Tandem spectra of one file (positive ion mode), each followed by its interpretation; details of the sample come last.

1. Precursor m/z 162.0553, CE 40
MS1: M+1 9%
**++++ (over 60%)** 162.0553 [precursor]
**++ (5 to 25%)** 116.0500 [C8H6N+ (CH2O2 lost)]; 144.0450 [C9H6NO+ (H2O lost)]
**+ (up to 5%)** 57.0706; 73.0293 [C3H5O2+ (C6H3N lost)]; 95.0497 [C6H7O+ (C3HNO lost)]; 116.0708; 133.0289 [C8H5O2+ (CH3N lost)]; 134.0602 [C8H8NO+ (CO lost)]; 135.0443 [C8H7O2+ (HCN lost)]
ID: Likely formula C9H7NO2 ([M+H]+, ion C9H8NO2+). Retention 174 s.

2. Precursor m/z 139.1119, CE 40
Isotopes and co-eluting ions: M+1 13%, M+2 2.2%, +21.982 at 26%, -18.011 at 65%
**++++ (over 60%)** 69.0343 [C4H5O+ (C5H10 lost)]; 139.1121 [precursor]
**+++ (25 to 60%)** 97.0653 [C6H9O+ (C3H6 lost)]
**++ (5 to 25%)** 55.0551 [C4H7+ (C5H8O lost)]; 67.0551; 69.0454; 69.0708; 79.0549 [C6H7+ (C3H8O lost)]; 83.0498 [C5H7O+ (C4H8 lost)]; 84.0814; 93.0704 [C7H9+ (C2H6O lost)]; 94.0658; 95.0496; 95.0863 [C7H11+ (C2H4O lost)]; 96.0814; 98.0968; 121.0288; 121.1015 [C9H13+ (H2O lost)]
**+ (up to 5%)** 55.0186; 57.0706; 65.0394; 81.0705 [C6H9+ (C3H6O lost)]; 91.0550 [C7H7+ (C2H8O lost)]; 98.0608; 99.1361; 111.0808 [C7H11O+ (C2H4 lost)]; 121.0400; 122.0606
ID: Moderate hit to Isophorone, CC1=CC(=O)CC(C)(C)C1; C9H14O as [M+H]+. The formula is firmer than the structure. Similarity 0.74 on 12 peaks. Retention 175 s.

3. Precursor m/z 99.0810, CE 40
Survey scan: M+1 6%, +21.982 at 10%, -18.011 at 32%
**++++ (over 60%)** 81.0705 [C6H9+ (H2O lost)]
**++ (5 to 25%)** 55.0551 [C4H7+ (C2H4O lost)]; 79.0550; 99.0809 [precursor]
**+ (up to 5%)** 53.0395; 57.0344; 69.0708; 82.0740
ID: Likely formula C6H10O ([M+H]+, ion C6H11O+). Retention 175 s.
Chance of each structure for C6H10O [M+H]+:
Cyclohexanone, O=C1CCCCC1 (18%)
3-methylcyclopentanone, CC1CCC(=O)C1 (8%)
4-hexen-3-one, CC=CC(=O)CC (7%)
other (67%)

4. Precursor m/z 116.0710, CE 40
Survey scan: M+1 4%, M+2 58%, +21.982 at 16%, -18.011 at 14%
**++++ (over 60%)** 70.0659 [C4H8N+ pyrrolinium (proline/pyrrolidine immonium)]
**++ (5 to 25%)** 116.0709 [precursor]
**+ (up to 5%)** 60.0451; 71.0498; 71.0691; 72.0450; 73.0293; 88.0764 [C4H10NO+ (CO lost)]
ID: [M+H]+ of C5H9NO2: Proline, O=C(O)C1CCCN1. Retention 177 s.
Chance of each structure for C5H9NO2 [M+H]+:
Proline, O=C(O)C1CCCN1 (91%)
other (9%)

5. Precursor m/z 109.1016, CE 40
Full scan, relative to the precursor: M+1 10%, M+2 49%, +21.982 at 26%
**++++ (over 60%)** 67.0551 [C5H7+ (C3H6 lost)]
**+++ (25 to 60%)** 81.0705 [C6H9+ (C2H4 lost)]; 109.1016 [precursor]
**++ (5 to 25%)** 55.0552 [C4H7+ (C4H6 lost)]; 65.0394 [C5H5+ (C3H8 lost)]; 69.0707 [C5H9+ (C3H4 lost)]; 79.0550 [C6H7+ (C2H6 lost)]; 82.0659; 87.0046
**+ (up to 5%)** 53.0396; 68.0582; 78.9680; 81.0342; 86.0070; 91.0549; 92.0501; 94.0418; 94.0781; 96.0098; 107.0862
ID: Ion formula C8H13+; adduct and structure open. Retention 177 s.

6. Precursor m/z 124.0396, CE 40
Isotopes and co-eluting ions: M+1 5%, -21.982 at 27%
**++++ (over 60%)** 124.0396 [precursor]
**++ (5 to 25%)** 80.0502 [C5H6N+ (CO2 lost)]; 96.0450 [C5H6NO+ (CO lost)]
**+ (up to 5%)** 53.0395 [C4H5+ (C2HNO2 lost)]; 55.0550; 67.0550; 68.0503 [C4H6N+ (C2O2 lost)]; 69.0341; 69.0705; 78.0344 [C5H4N+ (CH2O2 lost)]; 79.0551; 81.0580; 81.0705; 82.0658; 83.0498; 95.0495; 96.0813; 112.0396
ID: Level 3: C6H5NO2 | [M+H]+ | nicotinic acid or isomer | O=C(O)c1cccnc1 Could also be Isonicotinic acid (O=C(O)c1ccncc1). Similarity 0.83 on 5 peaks. Retention 178 s.

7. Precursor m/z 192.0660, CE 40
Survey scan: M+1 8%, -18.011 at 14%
**++++ (over 60%)** 146.0603 [C9H8NO+ (CH2O2 lost)]
**++ (5 to 25%)** 105.0702 [C8H9+ (C2HNO3 lost)]; 133.0652 [C9H9O+ (CHNO2 lost)]; 133.1016; 147.0640
**+ (up to 5%)** 58.0661; 91.0548; 118.0651; 128.0499; 132.0445; 174.0554 [C10H8NO2+ (H2O lost)]; 192.0658 [precursor]
ID: Likely formula C10H9NO3 ([M+H]+, ion C10H10NO3+). Likely class: Indoles and derivatives. Retention 180 s.
Chance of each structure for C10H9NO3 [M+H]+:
5-hydroxyindole-3-acetic acid, O=C(O)Cc1c[nH]c2ccc(O)cc12 (38%)
(2-oxo-2,3-dihydro-1H-indol-3-yl)acetic acid, O=C(O)CC1C(O)=Nc2ccccc21 (7%)
other (55%)

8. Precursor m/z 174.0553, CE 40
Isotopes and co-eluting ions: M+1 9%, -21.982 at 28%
**++++ (over 60%)** 146.0603 [C9H8NO+ (CO lost)]
**+++ (25 to 60%)** 86.0971
**++ (5 to 25%)** 118.0653 [C8H8N+ (C2O2 lost)]; 128.0499 [C9H6N+ (CH2O2 lost)]; 128.1072; 132.0445 [C8H6NO+ (C2H2O lost)]; 132.1020; 156.1021; 174.0553 [precursor]
**+ (up to 5%)** 55.0551; 56.9656; 69.0707; 70.0658; 84.0813; 87.0448; 91.0549; 105.0703; 119.0858; 130.0653; 131.0857; 133.1012; 147.0640
ID: Ion formula C10H8NO2+; adduct and structure open. Retention 180 s.
Chance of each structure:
N-Phenylmaleimide, O=C1C=CC(=O)N1c1ccccc1 as [M+H]+ (9%)
(2-oxo-2,3-dihydro-1H-indol-3-yl)acetic acid, O=C(O)CC1C(O)=Nc2ccccc21 as [M+H-H2O]+ (6%)
other (85%)

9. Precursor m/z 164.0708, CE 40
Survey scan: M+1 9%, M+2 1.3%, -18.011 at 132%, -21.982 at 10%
**++++ (over 60%)** 136.0757 [C8H10NO+ (CO lost)]
**+++ (25 to 60%)** 164.0706 [precursor]
**++ (5 to 25%)** 91.0549 [C7H7+ (C2H3NO2 lost)]
**+ (up to 5%)** 53.0394; 67.0551; 79.0549; 81.0705; 93.0579; 93.0703 [C7H9+ (C2HNO2 lost)]; 95.0495 [C6H7O+ (C3H3NO lost)]; 108.0811; 109.1015; 113.9639; 119.0495; 119.0858; 122.0605; 123.0443; 126.0552; 132.0444; 137.0795; 137.0962; 140.0707; 146.0600
ID: Ion formula C9H10NO2+; adduct and structure open. Retention 180 s.

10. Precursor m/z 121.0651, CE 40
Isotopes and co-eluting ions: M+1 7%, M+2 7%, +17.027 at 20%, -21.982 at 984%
**++++ (over 60%)** 79.0550 [C6H7+ (C2H2O lost)]; 93.0704 [C7H9+ (CO lost)]; 121.0653 [precursor]
**+++ (25 to 60%)** 67.0551 [C5H7+ (C3H2O lost)]; 91.0549 [C7H7+ (CH2O lost)]; 95.0496 [C6H7O+ (C2H2 lost)]
**++ (5 to 25%)** 53.0394 [C4H5+ (C4H4O lost)]; 55.0186 [C3H3O+ (C5H6 lost)]; 55.0550 [C4H7+ (C4H2O lost)]; 56.0504; 57.0341 [C3H5O+ (C5H4 lost)]; 65.0394 [C5H5+ (C3H4O lost)]; 94.0659; 103.0547 [C8H7+ (H2O lost)]; 104.0714; 105.0456; 105.0704; 111.0443
**+ (up to 5%)** 51.0240; 77.0391; 81.0339; 92.0580; 94.0731; 99.1342; 104.0578; 107.0737; 112.0396; 119.0859
ID: Ion formula C8H9O+; adduct and structure open. Retention 181 s.

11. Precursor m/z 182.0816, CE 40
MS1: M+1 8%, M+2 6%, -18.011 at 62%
**++++ (over 60%)** 136.0760 [C8H10NO+ (CH2O2 lost)]; 164.0709 [C9H10NO2+ (H2O lost)]
**+++ (25 to 60%)** 105.0340 [C7H5O+ (C2H7NO2 lost)]
**++ (5 to 25%)** 113.9640
**+ (up to 5%)** 53.0394; 56.9430; 67.0550; 72.9379; 79.0550; 81.0706; 91.0549 [C7H7+ (C2H5NO3 lost)]; 93.0703; 95.0496 [C6H7O+ (C3H5NO2 lost)]; 95.0861; 108.0812; 109.1014; 119.0858; 122.0604; 123.0445; 126.0552; 131.9745; 137.0797; 139.0742; 140.0707; 141.9584; 159.9694; 165.0744; 182.0813 [precursor]
ID: Ion formula C9H12NO3+; adduct and structure open. Retention 181 s.

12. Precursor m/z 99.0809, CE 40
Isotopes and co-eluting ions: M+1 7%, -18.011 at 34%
**++++ (over 60%)** 81.0705 [C6H9+ (H2O lost)]
**++ (5 to 25%)** 55.0551 [C4H7+ (C2H4O lost)]; 79.0549; 99.0811 [precursor]
**+ (up to 5%)** 53.0395; 57.0344 [C3H5O+ (C3H6 lost)]; 69.0708; 82.0739
ID: Ion formula C6H11O+; adduct and structure open. Retention 182 s.

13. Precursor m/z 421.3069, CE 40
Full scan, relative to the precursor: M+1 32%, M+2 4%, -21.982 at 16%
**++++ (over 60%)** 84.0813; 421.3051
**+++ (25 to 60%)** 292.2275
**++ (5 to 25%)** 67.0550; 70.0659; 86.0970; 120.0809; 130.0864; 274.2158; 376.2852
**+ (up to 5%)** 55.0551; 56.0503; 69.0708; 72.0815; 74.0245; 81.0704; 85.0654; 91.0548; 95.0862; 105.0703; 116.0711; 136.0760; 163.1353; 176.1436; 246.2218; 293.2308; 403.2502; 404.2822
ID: Unknown. Retention 182 s.

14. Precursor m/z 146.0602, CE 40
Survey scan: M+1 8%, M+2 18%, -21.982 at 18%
**++++ (over 60%)** 146.0603 [precursor]
**+++ (25 to 60%)** 128.0497 [C9H6N+ (H2O lost)]
**++ (5 to 25%)** 91.0547 [C7H7+ (C2HNO lost)]; 118.0655 [C8H8N+ (CO lost)]
**+ (up to 5%)** 55.0549; 68.0131 [C3H2NO+ (C6H6 lost)]; 68.0172; 84.0815; 99.1342; 100.0762; 100.1126; 105.0703; 117.0573; 119.0494 [C8H7O+ (HCN lost)]; 119.0854; 124.0148; 129.0535; 129.0703
ID: Ion formula C9H8NO+; adduct and structure open. Retention 183 s.

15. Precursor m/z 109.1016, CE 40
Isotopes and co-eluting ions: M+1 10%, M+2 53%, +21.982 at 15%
**++++ (over 60%)** 67.0551 [C5H7+ (C3H6 lost)]
**+++ (25 to 60%)** 81.0705 [C6H9+ (C2H4 lost)]; 109.1016 [precursor]
**++ (5 to 25%)** 55.0551 [C4H7+ (C4H6 lost)]; 65.0396 [C5H5+ (C3H8 lost)]; 69.0707 [C5H9+ (C3H4 lost)]; 79.0550 [C6H7+ (C2H6 lost)]; 82.0659; 87.0046
**+ (up to 5%)** 53.0395; 68.0502; 68.0582; 78.9675; 81.0342; 86.0069; 91.0549; 92.0501; 94.0418; 94.0784; 96.0100; 107.0859
ID: Ion formula C8H13+; adduct and structure open. Retention 184 s.

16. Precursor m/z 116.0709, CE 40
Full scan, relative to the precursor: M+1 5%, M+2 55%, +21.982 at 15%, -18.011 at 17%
**++++ (over 60%)** 70.0659 [C4H8N+ (CH2O2 lost)]
**++ (5 to 25%)** 116.0709 [precursor]
**+ (up to 5%)** 60.0452; 71.0692; 72.0451; 73.0292; 74.0609; 74.9383; 88.0764
ID: Ion formula C5H10NO2+; adduct and structure open. Retention 184 s.

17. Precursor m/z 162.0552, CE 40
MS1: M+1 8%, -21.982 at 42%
**++++ (over 60%)** 162.0552 [precursor]
**++ (5 to 25%)** 73.0291 [C3H5O2+ (C6H3N lost)]; 103.0548 [C8H7+ (CHNO2 lost)]; 116.0711; 131.0493
**+ (up to 5%)** 55.0551; 57.0708; 70.0659; 79.0549 [C6H7+ (C3HNO2 lost)]; 89.0602; 91.0549 [C7H7+ (C2HNO2 lost)]; 93.0704; 95.0495 [C6H7O+ (C3HNO lost)]; 105.0338 [C7H5O+ (C2H3NO lost)]; 105.0701; 106.0658 [C7H8N+ (C2O2 lost)]; 106.0740; 107.0495 [C7H7O+ (C2HNO lost)]; 107.0861; 116.0499 [C8H6N+ (CH2O2 lost)]; 117.0701; 120.0447 [C7H6NO+ (C2H2O lost)]; 120.0812; 133.0288 [C8H5O2+ (CH3N lost)]; 134.0601 [C8H8NO+ (CO lost)]; 135.0443 [C8H7O2+ (HCN lost)]; 144.0448 [C9H6NO+ (H2O lost)]; 144.0810
ID: Ion formula C9H8NO2+; adduct and structure open. Retention 185 s.

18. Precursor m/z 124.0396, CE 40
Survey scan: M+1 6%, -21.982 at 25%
**++++ (over 60%)** 124.0396 [precursor]
**++ (5 to 25%)** 80.0502 [C5H6N+ (CO2 lost)]; 96.0450 [C5H6NO+ (CO lost)]
**+ (up to 5%)** 53.0394 [C4H5+ (C2HNO2 lost)]; 55.0550; 67.0550; 68.0503 [C4H6N+ (C2O2 lost)]; 78.0344 [C5H4N+ (CH2O2 lost)]; 79.0551; 81.0533; 81.0580; 81.0706; 95.0495; 96.0815; 107.0862; 112.0396
ID: nicotinic acid, C6H5NO2, [M+H]+, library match (level 2). SMILES O=C(O)c1cccnc1 Could also be Isonicotinic acid (O=C(O)c1ccncc1). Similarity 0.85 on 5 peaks. Retention 185 s.

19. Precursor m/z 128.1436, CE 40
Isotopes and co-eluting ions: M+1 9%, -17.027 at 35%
**++++ (over 60%)** 128.1436 [precursor]
**++ (5 to 25%)** 55.0551 [C4H7+ (C4H11N lost)]; 58.0659 [C3H8N+ (C5H10 lost)]; 82.0658
**+ (up to 5%)** 55.9351; 56.0503 [C3H6N+ (C5H12 lost)]; 57.0454; 59.0501; 69.0706 [C5H9+ (C3H9N lost)]; 70.0658 [C4H8N+ (C4H10 lost)]; 72.0450; 72.0816 [C4H10N+ (C4H8 lost)]; 74.0971 [C4H12N+ (C4H6 lost)]; 83.0861 [C6H11+ (C2H7N lost)]; 84.0448; 84.0814 [C5H10N+ (C3H8 lost)]; 86.0604; 86.0969 [C5H12N+ (C3H6 lost)]; 98.0973 [C6H12N+ (C2H6 lost)]; 100.0764; 100.1124 [C6H14N+ (C2H4 lost)]; 101.0604; 111.0275; 112.0761
ID: Ion formula C8H18N+; adduct and structure open. Retention 186 s.

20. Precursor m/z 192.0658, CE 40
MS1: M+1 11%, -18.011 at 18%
**++++ (over 60%)** 146.0603 [C9H8NO+ (CH2O2 lost)]
**+++ (25 to 60%)** 133.0649 [C9H9O+ (CHNO2 lost)]
**++ (5 to 25%)** 58.0659; 105.0703 [C8H9+ (C2HNO3 lost)]; 133.1012; 147.0640; 161.0600; 192.0658 [precursor]
**+ (up to 5%)** 67.0551; 79.0549; 81.0704; 91.0549; 93.0703; 95.0864; 103.0548; 118.0653; 119.0858; 120.0811; 123.0446; 128.0499 [C9H6N+ (CH2O2 + H2O lost)]; 131.0857; 132.0445; 134.0685; 147.1167; 149.0602; 164.1069; 174.0554; 175.1118
ID: Likely formula C10H9NO3 ([M+H]+, ion C10H10NO3+). Retention 187 s.
Chance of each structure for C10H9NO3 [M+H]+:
5-hydroxyindole-3-acetic acid, O=C(O)Cc1c[nH]c2ccc(O)cc12 (41%)
(2-oxo-2,3-dihydro-1H-indol-3-yl)acetic acid, O=C(O)CC1C(O)=Nc2ccccc21 (12%)
other (47%)

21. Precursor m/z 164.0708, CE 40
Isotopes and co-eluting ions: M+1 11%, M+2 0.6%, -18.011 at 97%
**++++ (over 60%)** 136.0761 [C8H10NO+ (CO lost)]
**+++ (25 to 60%)** 164.0711 [precursor]
**++ (5 to 25%)** 91.0549 [C7H7+ (C2H3NO2 lost)]
**+ (up to 5%)** 53.0394; 67.0550; 79.0550; 81.0704; 93.0580; 93.0703 [C7H9+ (C2HNO2 lost)]; 95.0495; 108.0811; 119.0493; 122.0605; 126.0551; 137.0794; 140.0707; 147.0439
ID: Ion formula C9H10NO2+; adduct and structure open. Retention 187 s.

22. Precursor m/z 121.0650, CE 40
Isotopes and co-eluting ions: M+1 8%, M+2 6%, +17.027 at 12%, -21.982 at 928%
**++++ (over 60%)** 93.0704 [C7H9+ (CO lost)]; 121.0653 [precursor]
**+++ (25 to 60%)** 79.0551 [C6H7+ (C2H2O lost)]; 91.0547 [C7H7+ (CH2O lost)]; 95.0496 [C6H7O+ (C2H2 lost)]; 103.0548 [C8H7+ (H2O lost)]
**++ (5 to 25%)** 53.0395 [C4H5+ (C4H4O lost)]; 55.0187 [C3H3O+ (C5H6 lost)]; 56.0504; 65.0393 [C5H5+ (C3H4O lost)]; 67.0548 [C5H7+ (C3H2O lost)]; 93.0531; 94.0659; 104.0575; 104.0712; 105.0449; 105.0702; 111.0443
**+ (up to 5%)** 55.0550 [C4H7+ (C4H2O lost)]; 57.0343 [C3H5O+ (C5H4 lost)]; 66.0425; 77.0393; 92.0504; 92.0580; 94.0735; 99.1339; 105.0340; 112.0393
ID: Ion formula C8H9O+; adduct and structure open. Retention 188 s.

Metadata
Organism or sample type: Mus musculus
Mass spectrometer: ABI Sciex 5600 TripleTOF
Sample: material: Feces; treatment: ovariectomy plus saline injection; chromatography: Reversed phase; ACQUITY UPLC BEH C18 (100 x 2.1mm,1.7um); sample source: feces
Title: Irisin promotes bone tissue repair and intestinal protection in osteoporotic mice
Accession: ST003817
